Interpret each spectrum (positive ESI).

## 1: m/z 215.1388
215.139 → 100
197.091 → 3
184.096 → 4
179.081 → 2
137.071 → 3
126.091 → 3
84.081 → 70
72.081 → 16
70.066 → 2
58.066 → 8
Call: Likely formula C10H18N2O3 ([M+H]+, ion C10H19N2O3+). Observed at 1.0 min.
Peaks:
- 58.066 C3H8N+ loss of C7H11NO3
- 72.081 C4H10N+ loss of C6H9NO3
- 84.081 C5H10N+ loss of C5H9NO3
- 137.071 C7H9N2O+ loss of C3H10O2
- 184.096 C9H14NO3+ loss of CH5N
- 215.139 C10H19N2O3+ precursor

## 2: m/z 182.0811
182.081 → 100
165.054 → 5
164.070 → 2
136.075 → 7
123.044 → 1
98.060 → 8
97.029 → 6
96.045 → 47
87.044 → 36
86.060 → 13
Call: Ion formula C9H12NO3+; adduct and structure open. Observed at 1.0 min.
Peaks:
- 86.060 C4H8NO+ loss of C5H4O2
- 87.044 C4H7O2+ loss of C5H5NO
- 96.045 C5H6NO+ loss of C4H6O2
- 97.029 C5H5O2+ loss of C4H7NO
- 98.060 C5H8NO+ loss of C4H4O2
- 136.075 C8H10NO+ loss of CH2O2
- 165.054 C9H9O3+ loss of NH3
- 182.081 C9H12NO3+ precursor

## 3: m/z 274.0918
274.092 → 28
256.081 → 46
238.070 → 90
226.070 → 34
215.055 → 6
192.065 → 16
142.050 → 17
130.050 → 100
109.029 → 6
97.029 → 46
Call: Ion formula C11H16NO7+; adduct and structure open. Likely class: Carboxylic acids and derivatives. Observed at 1.0 min.
Peaks:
- 97.029 C5H5O2+ loss of C6H11NO5
- 109.029 C6H5O2+ loss of C5H11NO5
- 130.050 C5H8NO3+ loss of C6H8O4
- 142.050 C6H8NO3+ loss of C5H8O4
- 192.065 C10H10NO3+ loss of CH6O4
- 215.055 C9H11O6+ loss of C2H5NO
- 226.070 C10H12NO5+ loss of CH4O2
- 238.070 C11H12NO5+ loss of 2 H2O
- 256.081 C11H14NO6+ loss of H2O
- 274.092 C11H16NO7+ precursor
Ranked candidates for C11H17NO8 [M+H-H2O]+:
- 12% N-Fructosyl pyroglutamate, O=C(O)C1CCC(=O)N1CC1(O)OC(CO)C(O)C1O
- 7% O=C(O)C1CCC(=O)N1CC1(O)OCC(O)C(O)C1O
- 4% O=C(CN1C(=O)CCC1C(=O)O)C(O)C(O)C(O)CO
- 77% none of these

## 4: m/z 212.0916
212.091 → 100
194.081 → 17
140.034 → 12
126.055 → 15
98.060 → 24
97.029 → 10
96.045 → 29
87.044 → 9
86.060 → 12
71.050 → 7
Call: Ion formula C10H14NO4+; adduct and structure open. Observed at 1.0 min.
Peaks:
- 71.050 C4H7O+ loss of C6H7NO3
- 86.060 C4H8NO+ loss of C6H6O3
- 87.044 C4H7O2+ loss of C6H7NO2
- 96.045 C5H6NO+ loss of C5H8O3
- 97.029 C5H5O2+ loss of C5H9NO2
- 98.060 C5H8NO+ loss of C5H6O3
- 126.055 C6H8NO2+ loss of C4H6O2
- 140.034 C6H6NO3+ loss of C4H8O
- 194.081 C10H12NO3+ loss of H2O
- 212.091 C10H14NO4+ precursor

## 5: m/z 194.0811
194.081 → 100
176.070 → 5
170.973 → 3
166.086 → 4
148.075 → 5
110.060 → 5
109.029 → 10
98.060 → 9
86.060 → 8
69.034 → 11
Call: Ion formula C10H12NO3+; adduct and structure open. Possibly formed in the source. Observed at 1.0 min.
Peaks:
- 69.034 C4H5O+ loss of C6H7NO2
- 86.060 C4H8NO+ loss of C6H4O2
- 98.060 C5H8NO+ loss of C5H4O2
- 109.029 C6H5O2+ loss of C4H7NO
- 110.060 C6H8NO+ loss of C4H4O2
- 148.075 C9H10NO+ loss of CH2O2
- 166.086 C9H12NO2+ loss of CO
- 176.070 C10H10NO2+ loss of H2O
- 194.081 C10H12NO3+ precursor

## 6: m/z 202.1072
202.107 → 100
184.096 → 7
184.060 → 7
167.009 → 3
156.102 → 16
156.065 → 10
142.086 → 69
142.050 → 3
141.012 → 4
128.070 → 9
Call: Likely formula C9H15NO4 ([M+H]+, ion C9H16NO4+). Observed at 1.1 min.
Peaks:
- 128.070 C6H10NO2+ loss of C3H6O2
- 142.086 C7H12NO2+ loss of C2H4O2
- 156.065 C7H10NO3+ loss of C2H6O
- 156.102 C8H14NO2+ loss of CH2O2
- 184.096 C9H14NO3+ loss of H2O
- 202.107 C9H16NO4+ precursor

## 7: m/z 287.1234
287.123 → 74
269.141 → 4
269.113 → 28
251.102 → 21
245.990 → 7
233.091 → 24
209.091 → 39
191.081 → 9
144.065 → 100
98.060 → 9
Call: Ion formula probably C12H19N2O6+. Observed at 1.4 min.
Peaks:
- 98.060 C5H8NO+ loss of C7H11NO5
- 144.065 C6H10NO3+ loss of C6H9NO3
- 191.081 C10H11N2O2+ loss of C2H8O4
- 209.091 C10H13N2O3+ loss of C2H6O3
- 233.091 C12H13N2O3+ loss of 3 H2O
- 251.102 C12H15N2O4+ loss of 2 H2O
- 269.113 C12H17N2O5+ loss of H2O
- 287.123 C12H19N2O6+ precursor

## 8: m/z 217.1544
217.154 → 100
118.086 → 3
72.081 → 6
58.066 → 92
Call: Likely formula C10H20N2O3 ([M+H]+, ion C10H21N2O3+). Observed at 1.4 min.
Peaks:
- 58.066 C3H8N+ loss of C7H13NO3
- 72.081 C4H10N+ loss of C6H11NO3
- 217.154 C10H21N2O3+ precursor

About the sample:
Species: Solanum
Mass spectrometer: Q Exactive Plus
Preparation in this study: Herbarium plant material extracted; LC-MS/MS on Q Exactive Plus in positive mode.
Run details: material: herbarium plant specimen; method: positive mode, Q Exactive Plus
Dataset: RFA Herbarium Solanum samples 2018
